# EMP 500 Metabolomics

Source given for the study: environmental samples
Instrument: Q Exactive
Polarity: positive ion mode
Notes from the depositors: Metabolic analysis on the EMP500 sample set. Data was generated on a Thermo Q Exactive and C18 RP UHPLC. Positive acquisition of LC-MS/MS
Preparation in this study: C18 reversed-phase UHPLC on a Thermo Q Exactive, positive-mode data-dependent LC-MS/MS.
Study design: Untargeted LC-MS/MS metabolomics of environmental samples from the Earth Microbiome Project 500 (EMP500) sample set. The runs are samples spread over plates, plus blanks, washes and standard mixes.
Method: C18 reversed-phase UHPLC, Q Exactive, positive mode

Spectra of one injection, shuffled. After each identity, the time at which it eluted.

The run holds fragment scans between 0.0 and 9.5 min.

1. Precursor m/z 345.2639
67.0547 35 C5H7+
69.0702 43 C5H9+
81.0701 61 C6H9+
93.0701 42 C7H9+
95.0857 63 C7H11+
107.0857 38 C8H11+
109.1013 39 C8H13+
121.1013 68 C9H13+
123.0805 35 C8H11O+
125.0964 33 C8H13O+
135.1169 59 C10H15+
139.1119 32 C9H15O+
277.2160 100 C18H29O2+ (loss of CH8O3)
295.2266 76 C18H31O3+ (loss of CH6O2)
Interpretation: Ion C19H37O5+, likely [M+H]+ of C19H36O5; structure open. Likely class: Fatty Acyls. Confidence 0.98. Elutes at 3.7 min.

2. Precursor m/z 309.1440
84.0446 17 C4H6NO+
120.0809 100 C8H10N+ (loss of C7H11NO5)
121.0655 5 C8H9O+ (loss of C7H12N2O4)
180.1020 65 C10H14NO2+ (loss of C5H7NO3)
186.0924 5 C12H12NO+ (loss of C3H9NO4)
292.1209 7
Interpretation: Ion C15H21N2O5+, likely [M+H]+ of C15H20N2O5; structure open. Likely class: Carboxylic acids and derivatives. Confidence 1.00. Elutes at 1.9 min.
Chance of each structure for C15H20N2O5 [M+H]+: COC(=O)C(Cc1ccccc1)NC(=O)CCC(N)C(=O)O (in silico) (0.23) | not listed (0.77)

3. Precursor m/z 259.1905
67.0547 29 C5H7+ (loss of C9H20O4)
69.0339 39
81.0703 62 C6H9+ (loss of C8H18O4)
83.0857 31 C6H11+ (loss of C8H16O4)
95.0856 100 C7H11+ (loss of C7H16O4)
107.0857 20 C8H11+ (loss of C6H16O4)
109.1014 54 C8H13+ (loss of C6H14O4)
121.1014 52 C9H13+ (loss of C5H14O4)
135.1168 28 C10H15+ (loss of C4H12O4)
177.1640 55 C13H21+ (loss of CH6O4)
187.1483 51 C14H19+ (loss of H8O4)
205.1590 29 C14H21O+ (loss of 3 H2O)
223.1696 77 C14H23O2+ (loss of 2 H2O)
241.1803 43
Interpretation: Level 3: related to the [M+H]+ ion of 8-hydroxy-8-(3-octyloxiran-2-yl)octanoic acid, CCCCCCCCC1OC1C(O)CCCCCCC(=O)O, with -C4H8 (-56.0626 Da). Likely C14H26O4, observed as [M+H]+. Treat the relationship as a lead only. Elutes at 2.8 min.

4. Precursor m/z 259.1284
84.0446 17 C4H6NO+ (loss of C7H13NO4)
84.0809 45 C5H10N+ (loss of C6H9NO5)
86.0965 13 C5H12N+ (loss of C6H7NO5)
127.0503 6 C5H7N2O2+ (loss of C6H12O3)
127.1230 6 C7H15N2+ (loss of C4H4O5)
130.0498 6 C5H8NO3+ (loss of C6H11NO2)
130.0864 100 C6H12NO2+ (loss of C5H7NO3)
242.1023 22 C11H16NO5+ (loss of NH3)
259.1292 10 C11H19N2O5+ (precursor)
Interpretation: Ion C11H19N2O5+, likely [M+H]+ of C11H18N2O5; structure open. Likely class: Carboxylic acids and derivatives. Confidence 0.82. Elutes at 0.5 min.
Chance of each structure for C11H18N2O5 [M+H]+: C=C(C)CC(NC(=O)CCC(N)C(=O)O)C(=O)O (in silico) (0.06) | CC=C(C)C(NC(=O)CCC(N)C(=O)O)C(=O)O (in silico) (0.05) | not listed (0.89)

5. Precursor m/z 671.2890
195.0628 62 C8H12NaO4+
209.0787 52 C9H14NaO4+
213.0747 18 C8H14NaO5+
281.0996 68 C12H18NaO6+
295.1143 51 C13H20NaO6+
299.1116 18
309.1317 25 C14H22NaO6+
313.1271 15
367.1398 20 C18H23O8+
381.1526 41
395.1661 25 C18H28NaO8+
467.1905 22
481.2066 19
671.2890 100 C30H48NaO15+ (precursor)
Interpretation: Ion C30H48NaO15+, likely [M+Na]+ of C30H48O15; structure open. Likely class: Carboxylic acids and derivatives. Confidence 0.96. Elutes at 4.1 min.

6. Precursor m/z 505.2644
55.0547 11 C4H7+
59.0497 5 C3H7O+
69.0339 42 C4H5O+
81.0701 5 C6H9+
83.0493 100 C5H7O+
87.0441 7 C4H7O2+
101.0598 42 C5H9O2+
115.0756 14 C6H11O2+
119.0707 4 C5H11O3+
169.0862 13 C9H13O3+
183.1019 6 C10H15O3+
201.1124 5 C10H17O4+
Interpretation: The ion is C24H41O11+. Likely class: Carboxylic acids and derivatives. Confidence 0.96. Elutes at 4.0 min.

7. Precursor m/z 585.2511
195.0631 27 C8H12NaO4+
209.0788 41 C9H14NaO4+
213.0737 23 C8H14NaO5+
223.0945 14 C10H16NaO4+
281.0994 19 C12H18NaO6+
295.1150 45 C13H20NaO6+
299.1099 23 C12H20NaO7+
309.1307 43 C14H22NaO6+
381.1522 12 C17H26NaO8+
385.1474 14 C16H26NaO9+
395.1683 33
399.1635 14
481.2046 18
585.2527 100 C26H42NaO13+ (precursor)
Interpretation: Ion C26H42NaO13+, likely [M+Na]+ of C26H42O13; structure open. Likely class: Carboxylic acids and derivatives. Confidence 0.98. Elutes at 3.8 min.

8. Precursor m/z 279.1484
67.0546 68 C5H7+
81.0702 95 C6H9+ (loss of C12H10N2O)
93.0701 15 C7H9+ (loss of C11H10N2O)
95.0857 100 C7H11+ (loss of C11H8N2O)
105.0701 48 C8H9+ (loss of C10H10N2O)
109.1013 51 C8H13+ (loss of C10H6N2O)
121.1012 22 C9H13+ (loss of C9H6N2O)
122.0966 49 C8H12N+ (loss of C10H7NO)
123.1169 23
130.0654 63 C9H8N+ (loss of C9H11NO)
147.1173 14 C11H15+ (loss of C7H4N2O)
161.1328 15
219.0574 70
279.1505 25 C18H19N2O+ (precursor)
Interpretation: Ion C18H19N2O+, likely [M+H]+ of C18H18N2O; structure open. Likely class: Indoles and derivatives. Confidence 0.98. Elutes at 3.3 min.
Chance of each structure for C18H18N2O [M+H]+: 2-(1H-indol-3-yl)-N-(2-phenylethyl)acetamide, O=C(Cc1c[nH]c2ccccc12)NCCc1ccccc1 (in silico) (0.18) | not listed (0.82)

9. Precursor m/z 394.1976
72.0811 100 C4H10N+
86.0966 28 C5H12N+
136.0757 27 C8H10NO+
166.0864 7 C9H12NO2+
229.1197 15 C10H17N2O4+ (loss of C9H11NO2)
235.1446 16 C13H19N2O2+ (loss of C6H9NO4)
265.1531 12
283.1319 5
343.9911 4
394.1933 6 C19H28N3O6+ (precursor)
Interpretation: Ion C19H28N3O6+, likely [M+H]+ of C19H27N3O6; structure open. Confidence 0.96. Elutes at 2.0 min.
Chance of each structure for C19H27N3O6 [M+H]+: Glu-Val-Phe, CC(C)C(NC(=O)C(N)CCC(=O)O)C(=O)NC(Cc1ccccc1)C(=O)O (0.10) | CC(C)C(NC(=O)CCC(N)C(=O)O)C(=O)NC(Cc1ccccc1)C(=O)O (in silico) (0.10) | Val-Phe-Glu, CC(C)C(N)C(=O)NC(Cc1ccccc1)C(=O)NC(CCC(=O)O)C(=O)O (0.04) | Val-Glu-Phe, CC(C)C(N)C(=O)NC(CCC(=O)O)C(=O)NC(Cc1ccccc1)C(=O)O (0.04) | not listed (0.72)

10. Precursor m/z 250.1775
59.0497 17 C3H7O+ (loss of C10H18NNaO)
67.0546 18 C5H7+ (loss of C8H18NNaO2)
79.0545 9 C6H7+ (loss of C7H18NNaO2)
81.0702 21 C6H9+ (loss of C7H16NNaO2)
93.0701 20 C7H9+ (loss of C6H16NNaO2)
95.0858 27 C7H11+ (loss of C6H14NNaO2)
105.0701 8 C8H9+ (loss of C5H16NNaO2)
107.0858 14 C8H11+ (loss of C5H14NNaO2)
109.0649 13 C7H9O+ (loss of C6H16NNaO)
109.1013 13 C8H13+ (loss of C5H12NNaO2)
121.1010 14 C9H13+ (loss of C4H12NNaO2)
123.0805 9 C8H11O+ (loss of C5H14NNaO)
135.1167 8 C10H15+ (loss of C3H10NNaO2)
250.1777 100 C13H25NNaO2+ (precursor)
Interpretation: The ion is C13H25NNaO2+. Another ion of the same compound would help confirm this. Confidence 0.94. Elutes at 3.3 min.

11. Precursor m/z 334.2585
81.0700 9 C6H9+
93.0700 11 C7H9+
95.0856 9 C7H11+
107.0856 10 C8H11+
121.1013 23 C9H13+
133.1012 10 C10H13+
135.1169 10 C10H15+ (loss of C7H21NO5)
137.0961 10 C9H13O+ (loss of C8H23NO4)
151.1119 11 C10H15O+ (loss of C7H21NO4)
213.1639 12
231.1746 15 C16H23O+ (loss of CH13NO4)
249.1850 100 C16H25O2+ (loss of CH11NO3)
263.2005 8 C17H27O2+ (loss of H9NO3)
281.2110 70 C17H29O3+ (loss of 2 H2O + NH3)
Interpretation: Ion C17H36NO5+, likely [M+NH4]+ of C17H32O5; structure open. Likely class: Fatty Acyls. Confidence 0.99. Elutes at 3.6 min.

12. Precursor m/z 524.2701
69.0339 100 C4H5O+
87.0443 12 C4H7O2+
101.0597 6 C5H9O2+
119.0706 8 C5H11O3+
155.0706 34 C8H11O3+
173.0813 9 C8H13O4+
205.1083 6 C9H17O5+
259.1172 9 C12H19O6+
291.1434 11 C13H23O7+
Interpretation: Ion C23H42NO12+, likely [M+NH4]+ of C23H38O12; structure open. Likely class: Carboxylic acids and derivatives. Confidence 0.98. Elutes at 3.4 min.

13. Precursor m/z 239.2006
55.0548 20 C4H7+ (loss of C11H20O2)
67.0546 20 C5H7+ (loss of C10H20O2)
69.0703 34 C5H9+ (loss of C10H18O2)
81.0701 38 C6H9+ (loss of C9H18O2)
83.0858 32 C6H11+ (loss of C9H16O2)
89.0599 21
95.0856 43 C7H11+ (loss of C8H16O2)
97.1013 35 C7H13+ (loss of C8H14O2)
107.0855 18 C8H11+ (loss of C7H16O2)
109.1013 42 C8H13+ (loss of C7H14O2)
123.1168 21 C9H15+ (loss of C6H12O2)
133.1014 30
189.1640 100 C14H21+ (loss of CH6O2)
207.1747 49 C14H23O+ (loss of CH4O)
Interpretation: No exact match. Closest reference: FA 18:1;O methyl ester ([M+H-H2O]+ 295.2632), shifted by -56.0626 (-C4H8). That gives C15H27O2+. The link is tentative. Elutes at 3.2 min.

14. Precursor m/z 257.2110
55.0547 31 C4H7+
67.0546 38 C5H7+ (loss of C10H22O3)
69.0702 51 C5H9+ (loss of C10H20O3)
81.0701 61 C6H9+ (loss of C9H20O3)
83.0857 50 C6H11+ (loss of C9H18O3)
95.0856 75 C7H11+ (loss of C8H18O3)
97.1013 55 C7H13+ (loss of C8H16O3)
107.0856 38 C8H11+ (loss of C7H18O3)
109.1013 65 C8H13+ (loss of C7H16O3)
121.1013 31 C9H13+ (loss of C6H16O3)
123.1169 39 C9H15+ (loss of C6H14O3)
133.1013 50
189.1639 100
207.1745 41
Interpretation: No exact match. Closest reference: FA 16:1 ([M+H]+ 255.2319), shifted by +1.9793 (+O -CH2). Likely C15H28O3, observed as [M+H]+. The scaffold is a hypothesis. Elutes at 3.2 min.

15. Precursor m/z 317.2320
81.0701 14 C6H9+
93.0700 16 C7H9+
95.0856 13 C7H11+
107.0856 14 C8H11+
121.1013 35 C9H13+ (loss of C8H20O5)
133.1012 14 C10H13+ (loss of C7H20O5)
135.1170 17 C10H15+ (loss of C7H18O5)
137.0963 14 C9H13O+ (loss of C8H20O4)
147.1171 11 C11H15+ (loss of C6H18O5)
151.1120 14 C10H15O+ (loss of C7H18O4)
213.1641 16 C16H21+ (loss of CH12O5)
231.1746 17 C16H23O+ (loss of CH10O4)
249.1850 100 C16H25O2+ (loss of CH8O3)
281.2111 39 C17H29O3+ (loss of 2 H2O)
Interpretation: Ion C17H33O5+, likely [M+H]+ of C17H32O5; structure open. Confidence 0.98. Elutes at 3.6 min.

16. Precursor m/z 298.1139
74.0715 19
87.0442 24 C4H7O2+
111.0549 11 C5H7N2O+ (loss of C6H9N3O4)
139.0504 30 C6H7N2O2+ (loss of C5H9N3O3)
193.0731 22 C8H9N4O2+ (loss of C3H7NO3)
194.0676 53 C7H8N5O2+ (loss of C4H8O3)
208.0831 22 C8H10N5O2+ (loss of C3H6O3)
209.0671 45 C8H9N4O3+ (loss of C3H7NO2)
221.0676 57 C9H9N4O3+ (loss of C2H7NO2)
238.0933 34 C9H12N5O3+ (loss of C2H4O2)
266.0879 42 C10H12N5O4+ (loss of CH4O)
270.1183 6
280.1037 17 C11H14N5O4+ (loss of H2O)
298.1136 100 C11H16N5O5+ (precursor)
Interpretation: The ion is C11H16N5O5+. Confidence 1.00. Elutes at 0.6 min.

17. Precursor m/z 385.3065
67.0546 7 C5H7+
70.0654 28 C4H8N+
81.0701 17 C6H9+
93.0700 13 C7H9+
95.0857 14 C7H11+
99.0805 7 C6H11O+
107.0857 12 C8H11+
115.0867 100 C5H11N2O+
116.0709 17 C5H10NO2+
119.0857 6 C9H11+
123.1169 7 C9H15+
133.1007 14 C10H13+
367.2961 12 C21H39N2O3+ (loss of H2O)
385.3022 6 C21H41N2O4+ (precursor)
Interpretation: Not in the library, but it fragments like FA 16:1 amide of ornithine offset by +15.9949 = +O. Ion C21H41N2O4+, neutral C21H40N2O4. Treat the relationship as a lead only. Elutes at 3.5 min.

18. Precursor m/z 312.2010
59.0495 26 C3H7O+
73.0286 12 C3H5O2+
87.0442 31 C4H7O2+
89.0597 100 C4H9O2+
101.0599 42 C5H9O2+
120.0806 7 C8H10N+ (loss of C5H20O7)
121.0844 10
125.1075 11
133.0859 34 C6H13O3+ (loss of C7H17NO4)
147.1017 8 C7H15O3+ (loss of C6H15NO4)
231.1033 7
266.9109 11
277.1091 11
284.1969 12
Interpretation: The ion is C13H30NO7+. Confidence 0.96. Elutes at 1.9 min.

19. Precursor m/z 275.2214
67.0546 21 C5H7+
69.0702 29 C5H9+
81.0701 35 C6H9+ (loss of C9H22O4)
83.0857 35 C6H11+ (loss of C9H20O4)
95.0856 46 C7H11+ (loss of C8H20O4)
97.1013 39 C7H13+ (loss of C8H18O4)
107.0856 26 C8H11+ (loss of C7H20O4)
109.1013 44 C8H13+ (loss of C7H18O4)
119.0857 19 C9H11+ (loss of C6H20O4)
121.1013 20 C9H13+ (loss of C6H18O4)
123.1169 29 C9H15+ (loss of C6H16O4)
133.1013 33 C10H13+ (loss of C5H18O4)
189.1640 100 C14H21+ (loss of CH10O4)
207.1746 52 C14H23O+ (loss of CH8O3)
Interpretation: Ion formula probably C15H31O4+. Confidence 0.78. Elutes at 3.2 min.

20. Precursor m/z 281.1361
69.0340 9 C4H5O+
107.0859 9 C8H11+ (loss of C5H11NaO5)
121.0651 3 C8H9O+ (loss of C5H13NaO4)
125.0209 8 C4H6NaO3+ (loss of C9H16O2)
135.0807 22 C9H11O+ (loss of C4H11NaO4)
149.0600 3 C9H9O2+ (loss of C4H13NaO3)
159.0809 6 C11H11O+ (loss of C2H11NaO4)
179.1042 16 C9H16NaO2+ (loss of C4H6O3)
203.1071 7 C13H15O2+ (loss of H7NaO3)
217.1230 9
235.1320 3 C12H20NaO3+ (loss of CH2O2)
245.1173 6
263.1273 7
281.1359 100 C13H22NaO5+ (precursor)
Interpretation: The ion is C13H22NaO5+. Another ion of the same compound would help confirm this. Confidence 0.97. Elutes at 2.4 min.

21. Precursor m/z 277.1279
55.0184 8 C3H3O+
59.0496 42 C3H7O+
69.0338 100 C4H5O+
73.0287 20 C3H5O2+
87.0442 65 C4H7O2+ (loss of C8H14O5)
91.0391 6 C3H7O3+ (loss of C9H14O4)
101.0598 72 C5H9O2+ (loss of C7H12O5)
105.0547 32 C4H9O3+ (loss of C8H12O4)
119.0704 44 C5H11O3+ (loss of C7H10O4)
141.0546 15 C7H9O3+ (loss of C5H12O4)
159.0653 9 C7H11O4+ (loss of C5H10O3)
191.0917 10 C8H15O5+ (loss of C4H6O2)
Interpretation: Ion C12H21O7+, likely [M+H]+ of C12H20O7; structure open. Confidence 0.99. Elutes at 2.4 min.
Chance of each structure for C12H20O7 [M+H]+: 3R-[3R-(3R-Hydroxybutyryloxy)-butyryloxy)buteric acid, CC(O)CC(=O)OC(C)CC(=O)OC(C)CC(=O)O (0.12) | COC(=O)CC(C)OC(=O)CC(C)OC(=O)CCO (in silico) (0.03) | not listed (0.85)

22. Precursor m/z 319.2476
67.0546 48 C5H7+
71.0494 44
81.0701 100 C6H9+
83.0494 34
95.0856 97 C7H11+
109.1013 63 C8H13+
121.0285 44
121.1013 49 C9H13+ (loss of C8H22O5)
123.1169 45 C9H15+ (loss of C8H20O5)
133.1010 33 C10H13+ (loss of C7H22O5)
135.1168 43 C10H15+ (loss of C7H20O5)
215.1799 48 C16H23+ (loss of CH12O5)
233.1901 42 C16H25O+ (loss of CH10O4)
251.2003 62 C16H27O2+ (loss of CH8O3)
Interpretation: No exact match. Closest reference: a known compound, O=C(O)CCCCCCCCCCC(=O)CCCCC(=O)O ([M+H]+ 315.2166), shifted by +4.0313 (+H4). Ion C17H35O5+, neutral C17H34O5. The formula is firmer than the structure. Elutes at 3.0 min.

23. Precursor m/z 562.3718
72.0811 10 C4H10N+
86.0966 22 C5H12N+
110.0714 100 C5H8N3+
178.1341 26 C10H16N3+
185.1650 17 C10H21N2O+
209.1401 9 C10H17N4O+
213.1599 17 C11H21N2O2+
223.1557 28 C11H19N4O+
237.1349 27 C11H17N4O2+
251.1505 19 C12H19N4O2+
332.2079 11 C17H26N5O2+
350.2193 17 C17H28N5O3+
449.2880 11 C22H37N6O4+ (loss of C6H11NO)
562.3719 37 C28H48N7O5+ (precursor)
Interpretation: Ion C28H48N7O5+, likely [M+H]+ of C28H47N7O5; structure open. Likely class: Carboxylic acids and derivatives. Confidence 0.90. Elutes at 2.8 min.

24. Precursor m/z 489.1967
55.0547 18 C4H7+
69.0339 4 C4H5O+
81.0337 9 C5H5O+
83.0494 100 C5H7O+
85.0286 6 C4H5O2+
97.0285 8 C5H5O2+
101.0599 17 C5H9O2+
109.0286 9 C6H5O2+
127.0390 8 C6H7O3+
227.0917 20 C11H15O5+
245.1019 10 C11H17O6+
Interpretation: The ion is C22H33O12+. Confidence 0.99. Elutes at 4.1 min.

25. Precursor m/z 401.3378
70.0291 18 C3H4NO+
70.0655 18 C4H8N+
81.0702 7 C6H9+
86.0603 7 C4H8NO+
86.0967 6 C5H12N+
95.0856 6 C7H11+
113.0712 38 C5H9N2O+
114.0552 100 C5H8NO2+
116.0708 28 C5H10NO2+
131.0816 12 C5H11N2O2+
158.0816 9 C7H12NO3+
342.2648 12 C19H36NO4+ (loss of C3H9N)
383.2929 10
401.3390 55 C22H45N2O4+ (precursor)
Interpretation: The ion is C22H45N2O4+. Confidence 0.95. Elutes at 3.5 min.

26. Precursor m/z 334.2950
55.0548 32 C4H7+
67.0548 73 C5H7+
69.0703 65 C5H9+
81.0702 100 C6H9+
93.0704 34 C7H9+
95.0859 97 C7H11+
107.0853 49 C8H11+
109.1016 86 C8H13+
111.0810 33 C7H11O+
119.0857 73 C9H11+
121.1014 66 C9H13+
133.1020 32 C10H13+
144.0448 69
159.1172 31 C12H15+ (loss of C6H25NO4)
Interpretation: The ion is C18H40NO4+. Another ion of the same compound would help confirm this. Confidence 0.92. Elutes at 3.2 min.

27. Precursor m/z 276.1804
67.0546 8
109.1015 11 C8H13+ (loss of C5H13NO5)
111.0442 25 C6H7O2+ (loss of C7H19NO3)
111.0806 6 C7H11O+ (loss of C6H15NO4)
121.1013 7 C9H13+ (loss of C4H13NO5)
135.1169 10 C10H15+ (loss of C3H11NO5)
147.1169 6 C11H15+ (loss of C2H11NO5)
153.1276 18 C10H17O+ (loss of C3H9NO4)
163.1120 30 C11H15O+ (loss of C2H11NO4)
181.1226 41 C11H17O2+ (loss of C2H9NO3)
191.1069 48 C12H15O2+ (loss of CH11NO3)
209.1174 16 C12H17O3+ (loss of CH9NO2)
227.1283 100 C12H19O4+ (loss of CH7NO)
241.1438 37 C13H21O4+ (loss of H2O + NH3)
Interpretation: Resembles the [M+NH4]+ spectrum of 4-Oxododecanedioic acid (O=C(O)CCCCCCCC(=O)CCC(=O)O, m/z 262.1649); the precursor differs by +CH2. Ion C13H26NO5+, neutral C13H22O5. Likely change: one more CH2 (methylated form or homolog). The formula is firmer than the structure. Elutes at 3.1 min.
